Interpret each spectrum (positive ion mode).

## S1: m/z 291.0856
strong (>30%): 123.0441 [C7H7O2+] 139.0388 [C7H7O3+]
medium (5-30%): 147.0438 [C9H7O2+] 165.0543 [C9H9O3+] 207.0647 [C11H11O4+ (C4H4O2 lost)]
weak (<5%): 119.0491 [C8H7O+] 151.0385 [C8H7O3+] 161.0594 [C10H9O2+] 169.0493 [C8H9O4+] 179.0698 [C10H11O3+]
-> epicatechin, C15H14O6, [M+H]+, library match (level 2). SMILES Oc1cc(O)c2c(c1)OC(c1ccc(O)c(O)c1)C(O)C2 Ambiguous: 3`,4,4`,5,7-Pentahydroxyflavan (Oc1cc(O)c2c(c1)OC(c1ccc(O)c(O)c1)CC2O) fits too. Observed at 0.9 min.

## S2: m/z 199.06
strong (>30%): 140.0467 [C7H8O3+•]
medium (5-30%): 111.1171 123.0441 [C7H7O2+ (C2H4O3 lost)] 155.0701 [C8H11O3+ (CO2 lost)] 181.0488 [C9H9O4+ (H2O lost)] 199.0598 [precursor]
weak (<5%): 100.0759 111.0808 125.0231 [C6H5O3+ (C3H6O2 lost)] 135.0804 139.0392 [C7H7O3+ (C2H4O2 lost)] 153.0906 171.0653 181.0857 193.9474
-> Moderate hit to Syringic acid, O(C)c1cc(C(=O)O)cc(OC)c1O; C9H10O5 as [M+H]+. The formula is firmer than the structure. Compound class: Benzenoids > Benzene and substituted derivatives. Observed at 1.4 min.

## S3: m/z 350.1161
strong (>30%): 106.0654 [C7H8N+]
medium (5-30%): 114.0010 [C4H4NOS+] 114.0373 [C5H8NS+] 160.0424 [C6H10NO2S+] 164.0526 [C9H10NS+] 174.0548 [C10H8NO2+] 192.0474 [C10H10NOS+]
weak (<5%): 118.0651 [C8H8N+] 146.0598 [C9H8NO+] 165.0654 [C8H9N2O2+] 211.0709 [C9H11N2O4+] 218.0266 [C11H8NO2S+]
-> [M+H]+ of Ampicillin (C16H19N3O4S); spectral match. CC1(C)SC2C(NC(=O)C(N)c3ccccc3)C(=O)N2C1C(=O)O. Observed at 1.4 min.

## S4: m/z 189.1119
strong (>30%): 125.0961 [C8H13O+ (CH2O2 + H2O lost)]
medium (5-30%): 107.0857 [C8H11+ (CH6O4 lost)] 135.0802 [C9H11O+ (3 H2O lost)] 153.0911 [C9H13O2+ (2 H2O lost)] 165.9814 171.1015 [C9H15O3+ (H2O lost)] 189.1118 [precursor]
weak (<5%): 111.0806 143.1065 [C8H15O2+ (CH2O2 lost)] 171.1161
-> [M+H]+ of C9H16O4. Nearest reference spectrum Azelaic acid, O=C(O)CCCCCCCC(=O)O; the fit is partial, so an isomer is as likely. Belongs to Lipids and lipid-like molecules > Fatty Acyls. Observed at 2.5 min.

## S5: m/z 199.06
strong (>30%): 140.0466 [C7H8O3+•]
medium (5-30%): 123.0441 [C7H7O2+ (C2H4O3 lost)] 155.0701 [C8H11O3+ (CO2 lost)] 181.0493 [C9H9O4+ (H2O lost)]
weak (<5%): 125.0233 [C6H5O3+ (C3H6O2 lost)] 199.0599 [precursor]
-> Neutral formula C9H10O5 ([M+H]+); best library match Syringic acid, SMILES COc1cc(C(=O)O)cc(OC)c1O. Observed at 2.6 min.

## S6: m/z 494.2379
strong (>30%): 107.0494 [C7H7O+] 133.0647 [C9H9O+]
medium (5-30%): 149.0596 [C9H9O2+] 177.0908 [C11H13O2+] 191.1064 [C12H15O2+] 297.1479 [C19H21O3+]
weak (<5%): 121.0649 [C8H9O+] 279.1374
-> Level 2: 1,7-bis(4-hydroxyphenyl)-5-[(2R,3R,4S,5S,6R)-3,4,5-trihydroxy-6-(hydroxymethyl)oxan-2-yl]oxyheptan-3-one | C25H32O9 | [M+NH4]+ | O=C(CCc1ccc(O)cc1)CC(CCc1ccc(O)cc1)OC1OC(CO)C(O)C(O)C1O Isomers are not excluded. Belongs to Phenylpropanoids and polyketides / Diarylheptanoids. Observed at 2.9 min.

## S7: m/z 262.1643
strong (>30%): 111.0443 [C6H7O2+] 163.1117 [C11H15O+ (CH9NO4 lost)] 181.1220 [C11H17O2+ (CH7NO3 lost)] 191.1063 [C12H15O2+ (H9NO3 lost)] 209.1168 [C12H17O3+ (2 H2O + NH3 lost)] 227.1273 [C12H19O4+ (H2O + NH3 lost)]
medium (5-30%): 109.1015 [C8H13+] 147.1167 [C11H15+] 149.0967 [C10H13O+] 153.1271 [C10H17O+] 173.0957 [C12H13O+ (H11NO4 lost)] 175.0280
weak (<5%): 105.0337 107.0857 [C8H11+] 116.0532 121.1012 [C9H13+] 135.1173 [C10H15+] 145.1009 [C11H13+] 221.9938
-> C12H20O5, [M+NH4]+: 4-Oxododecanedioic acid or an isomer (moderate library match). O=C(O)CCCCCCCC(=O)CCC(=O)O. Belongs to Organic acids and derivatives > Keto acids and derivatives. Observed at 3.0 min.

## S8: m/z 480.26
strong (>30%): 107.0493 [C7H7O+] 189.1270 [C13H17O+]
medium (5-30%): 133.0646 [C9H9O+] 133.0858 147.0801 [C10H11O+] 177.1123 283.1689 [C19H23O2+] 480.2624 [precursor]
weak (<5%): 102.0678 137.0624 145.0494 265.1589 447.3470
-> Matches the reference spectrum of 2-[1,7-bis(4-hydroxyphenyl)heptan-3-yloxy]-6-(hydroxymethyl)oxane-3,4,5-triol. Formula C25H34O8, ion [M+NH4]+, structure OCC1OC(OC(CCCCc2ccc(O)cc2)CCc2ccc(O)cc2)C(O)C(O)C1O. A positional isomer or stereoisomer could give the same spectrum. Observed at 3.4 min.

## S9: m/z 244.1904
strong (>30%): 180.1743 [C12H22N+ (CH2O2 + H2O lost)] 226.1797 [C13H24NO2+ (H2O lost)]
medium (5-30%): 107.0857 [C8H11+] 121.1011 [C9H13+] 163.1478 [C12H19+ (CH7NO3 lost)] 173.1323 [C13H17+ (H9NO3 lost)] 181.1585 [C12H21O+ (CH5NO2 lost)] 183.1740 198.1849 [C12H24NO+ (CH2O2 lost)] 208.1693
weak (<5%): 109.1013 111.0806 [C7H11O+] 124.1121 190.1584 227.1637
-> Tentative: N-Undecanoylglycine (C13H25NO3, [M+H]+), C(C)CCCCCCCCC(=O)NCC(=O)O, or a close isomer. Chain, branch and double-bond positions are not determined. Compound class: Organic acids and derivatives / Carboxylic acids and derivatives. Observed at 3.7 min.

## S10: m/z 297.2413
strong (>30%): 107.0858 [C8H11+] 109.1014 [C8H13+] 113.0962 [C7H13O+] 121.1013 [C9H13+] 123.1169 [C9H15+] 125.0961 [C8H13O+] 133.1010 [C10H13+] 135.1167 [C10H15+] 137.1323 [C10H17+] 147.1168 [C11H15+] 149.1323 [C11H17+] 153.1272 [C10H17O+] 261.2209 [C18H29O+ (2 H2O lost)] 279.2310 [C18H31O2+ (H2O lost)]
medium (5-30%): 119.0856 131.0854 [C10H11+] 139.1115 [C9H15O+] 145.1009 [C11H13+] 159.1164 [C12H15+] 161.1325 [C12H17+] 173.1317 243.2103 [C18H27+ (3 H2O lost)]
-> [M+H]+ of C18H32O3. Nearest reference: FA 18:2;O; the fit is partial. Observed at 4.4 min.

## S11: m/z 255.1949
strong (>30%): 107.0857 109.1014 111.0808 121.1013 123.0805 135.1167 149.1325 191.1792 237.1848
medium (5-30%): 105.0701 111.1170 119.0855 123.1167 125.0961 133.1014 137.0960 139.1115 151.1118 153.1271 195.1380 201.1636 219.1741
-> Unassigned. Observed at 4.8 min.

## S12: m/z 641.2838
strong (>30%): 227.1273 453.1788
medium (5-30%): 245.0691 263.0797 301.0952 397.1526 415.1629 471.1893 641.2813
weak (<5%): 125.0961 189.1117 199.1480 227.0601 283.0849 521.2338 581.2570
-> No annotation. Observed at 4.8 min.

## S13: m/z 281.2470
strong (>30%): 105.0701 [C8H9+] 107.0857 [C8H11+] 109.1014 [C8H13+] 111.1170 [C8H15+] 119.0856 [C9H11+] 121.1012 [C9H13+] 123.1169 [C9H15+] 133.1010 [C10H13+] 147.1166 [C11H15+] 161.1322 245.2260 [C18H29+ (2 H2O lost)]
medium (5-30%): 135.1167 [C10H15+] 137.0959 [C9H13O+] 137.1324 [C10H17+] 141.1270 149.1322 [C11H17+] 151.1114 [C10H15O+] 155.1427 163.1479 [C12H19+] 165.1271 [C11H17O+] 175.1479 263.2366 [C18H31O+ (H2O lost)]
-> C18H32O2, [M+H]+: FA 18:2 or an isomer (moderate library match). Double-bond position and branching are not determined. Observed at 5.1 min.

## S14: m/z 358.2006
strong (>30%): 191.1064 [C12H15O2+]
medium (5-30%): 135.0803 [C9H11O+] 161.0959 [C11H13O+]
weak (<5%): 107.0495 [C7H7O+] 281.1530 [C19H21O2+ (C2H7NO2 lost)]
-> Level 2: Bisphenol A diglycidyl ether | C21H24O4 | [M+NH4]+ | CC(C)(c1ccc(OCC2CO2)cc1)c1ccc(OCC2CO2)cc1. Compound class: Benzenoids > Benzene and substituted derivatives. Observed at 5.1 min.

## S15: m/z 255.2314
strong (>30%): 107.0857 [C8H11+] 109.1014 [C8H13+] 121.1012 [C9H13+] 125.0961 [C8H13O+] 135.1166 [C10H15+] 139.1116 [C9H15O+] 149.1322 163.1479 219.2103
medium (5-30%): 101.0598 111.0806 [C7H11O+] 111.1169 [C8H15+] 115.0755 [C6H11O2+] 123.1169 [C9H15+] 125.1324 [C9H17+] 129.0910 [C7H13O2+] 137.1323 [C10H17+] 153.1271 [C10H17O+] 167.1427 [C11H19O+ (C5H12O lost)] 177.1633 [C13H21+ (C3H10O2 lost)] 181.1584 [C12H21O+ (C4H10O lost)] 237.2206
-> [M+H]+ of C16H30O2. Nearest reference: FA 16:1; the fit is partial. Observed at 5.1 min.

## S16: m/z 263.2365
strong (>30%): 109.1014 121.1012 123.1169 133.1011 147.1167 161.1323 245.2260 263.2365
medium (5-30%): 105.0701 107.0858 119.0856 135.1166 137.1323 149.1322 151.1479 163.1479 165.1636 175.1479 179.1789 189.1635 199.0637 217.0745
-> Unknown. Observed at 5.6 min.

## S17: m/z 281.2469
strong (>30%): 107.0857 [C8H11+] 109.1014 [C8H13+] 111.1170 [C8H15+] 119.0855 [C9H11+] 121.1013 [C9H13+] 133.1011 [C10H13+] 135.1168 [C10H15+] 147.1166 [C11H15+] 149.1323 [C11H17+] 161.1323 175.1479 245.2258 [C18H29+ (2 H2O lost)] 263.2363 [C18H31O+ (H2O lost)]
medium (5-30%): 105.0701 [C8H9+] 123.1168 [C9H15+] 137.0959 [C9H13O+] 137.1323 [C10H17+] 151.1117 [C10H15O+] 163.1477 [C12H19+] 179.1430 [C12H19O+] 189.1635 221.2258 [C16H29+ (C2H4O2 lost)]
-> Level 3: C18H32O2 | [M+H]+ | FA 18:2 or isomer. The chain is known only by its carbons and double bonds. Class: fatty acid. Observed at 5.6 min.

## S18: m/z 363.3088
strong (>30%): 133.0859 195.1226 [C8H19O5+]
medium (5-30%): 107.0704 111.1171 149.0232 151.0964 [C6H15O4+] 177.1119
weak (<5%): 107.0859 109.1016
-> Neutral formula C20H42O5 ([M+H]+); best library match 3,6,9,12-Tetraoxatetracosan-1-ol, SMILES C(CCCCCCCCC)CCOCCOCCOCCOCCO. The spectrum does not place double bonds or branches. Observed at 5.7 min.

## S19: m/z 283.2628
strong (>30%): 107.0857 [C8H11+] 109.1013 [C8H13+] 111.0806 [C7H11O+] 111.1169 [C8H15+] 121.1012 [C9H13+] 125.0961 [C8H13O+] 135.1167 [C10H15+] 139.1116 [C9H15O+] 149.1323 [C11H17+] 153.0543 153.1273 [C10H17O+] 163.1479 177.1635 247.2415 [C18H31+ (2 H2O lost)]
medium (5-30%): 115.0755 [C6H11O2+] 123.1168 [C9H15+] 137.1322 [C10H17+] 167.1429 [C11H19O+] 181.1583 [C12H21O+] 191.1790 219.2112 265.2519 [C18H33O+ (H2O lost)]
-> Level 3: C18H34O2 | [M+H]+ | FA 18:1 or isomer. (fatty acid). Observed at 5.8 min.

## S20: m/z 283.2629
strong (>30%): 107.0857 [C8H11+] 109.1014 [C8H13+] 111.0807 [C7H11O+] 111.1169 [C8H15+] 121.1013 [C9H13+] 123.1168 [C9H15+] 125.0961 [C8H13O+] 135.1167 [C10H15+] 139.1116 [C9H15O+] 149.1323 [C11H17+] 163.1479 177.1636 247.2416 [C18H31+ (2 H2O lost)]
medium (5-30%): 115.0756 [C6H11O2+] 133.0858 137.1320 [C10H17+] 153.1272 [C10H17O+] 167.1431 [C11H19O+] 181.1586 [C12H21O+] 191.1792 209.1901 [C14H25O+ (C4H10O lost)] 265.2521 [C18H33O+ (H2O lost)]
-> C18H34O2, [M+H]+: FA 18:1 or an isomer (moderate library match). (fatty acid). Observed at 6.2 min.

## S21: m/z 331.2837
strong (>30%): 109.1014 [C8H13+] 123.1169 [C9H15+] 313.2736 [C19H37O3+ (H2O lost)]
medium (5-30%): 111.1170 [C8H15+] 137.1326 [C10H17+] 149.0957 239.2370 [C16H31O+ (C3H8O3 lost)] 257.2466 [C16H33O2+ (C3H6O2 lost)]
weak (<5%): 103.0759 107.0853 117.0911 121.1018 125.1323 [C9H17+] 221.2243
-> Level 3: C19H38O4 | [M+H]+ | MG 16:0 or isomer. (monoacylglycerol). Observed at 6.4 min.

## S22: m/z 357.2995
strong (>30%): 107.0858 [C8H11+] 109.1014 [C8H13+] 121.1012 [C9H13+] 135.1167 [C10H15+] 149.1324 [C11H17+] 247.2415 [C18H31+] 265.2523 [C18H33O+ (C3H8O3 lost)] 339.2897 [C21H39O3+ (H2O lost)]
medium (5-30%): 111.0806 [C7H11O+] 111.1171 [C8H15+] 123.1170 [C9H15+] 125.0961 [C8H13O+] 137.1325 [C10H17+] 139.1114 [C9H15O+] 151.1480 [C11H19+] 158.9957 163.1479 [C12H19+] 165.1636 [C12H21+] 177.1639 [C13H21+] 191.1800 [C14H23+] 316.1960 325.2024
-> Tentative: MG 18:1 (C21H40O4, [M+H]+). The chain is known only by its carbons and double bonds. Belongs to monoacylglycerol. Observed at 6.6 min.

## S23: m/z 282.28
strong (>30%): 100.0760 [C5H10NO+] 109.1015 [C8H13+] 111.0807 [C7H11O+] 111.1171 [C8H15+] 114.0915 [C6H12NO+] 121.1013 [C9H13+] 123.1169 [C9H15+] 135.1169 [C10H15+] 149.1323 [C11H17+] 247.2417 [C18H31+ (H2O + NH3 lost)] 265.2521 [C18H33O+ (NH3 lost)] 282.2784 [precursor]
medium (5-30%): 107.0857 [C8H11+] 125.0962 [C8H13O+] 125.1324 [C9H17+] 128.1071 [C7H14NO+] 139.1116 [C9H15O+] 153.1275 [C10H17O+] 163.1481 177.1637 191.1789 246.2292
-> Level 3: C18H35NO | [M+H]+ | FA 18:1 amide or isomer. Compound class: fatty acid amide. Observed at 6.6 min.

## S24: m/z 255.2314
strong (>30%): 107.0858 [C8H11+] 109.1014 [C8H13+] 111.0806 [C7H11O+] 121.1012 [C9H13+] 123.1168 [C9H15+] 125.0961 [C8H13O+] 135.1167 [C10H15+] 139.1116 [C9H15O+] 149.1323 153.1272 [C10H17O+] 163.1479 219.2104
medium (5-30%): 101.0601 111.1170 [C8H15+] 115.0753 [C6H11O2+] 125.1324 [C9H17+] 129.0910 [C7H13O2+] 137.1324 [C10H17+] 167.1427 [C11H19O+ (C5H12O lost)] 177.1633 [C13H21+ (C3H10O2 lost)] 181.1583 [C12H21O+ (C4H10O lost)] 237.2204
-> C16H30O2, [M+H]+: FA 16:1 or an isomer (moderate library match). Compound class: fatty acid. Observed at 6.7 min.

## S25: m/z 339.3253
strong (>30%): 107.0858 [C8H11+] 109.1014 [C8H13+] 111.0807 111.1170 [C8H15+] 121.1012 [C9H13+] 123.1170 [C9H15+] 125.0961 135.1167 [C10H15+] 139.1116 149.1323 [C11H17+] 153.1272 163.1478 [C12H19+] 167.1427 177.1635 [C13H21+] 303.3036
medium (5-30%): 115.0756 137.1324 [C10H17+] 181.1583 191.1788 195.1744 205.1945 219.2109
-> Tentative: FA 22:1 (C22H42O2, [M+H]+). Belongs to fatty acid. Observed at 6.9 min.

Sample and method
The study covers: Homo sapiens, Felis catus
Acquired on: qExactive
Sample: extract: 70% methanol swab extract; method: C18 reversed phase, positive mode, QExactive, data-dependent MS/MS
Study: Fermentation Festival Samples GNPS
Tags: Fermentation
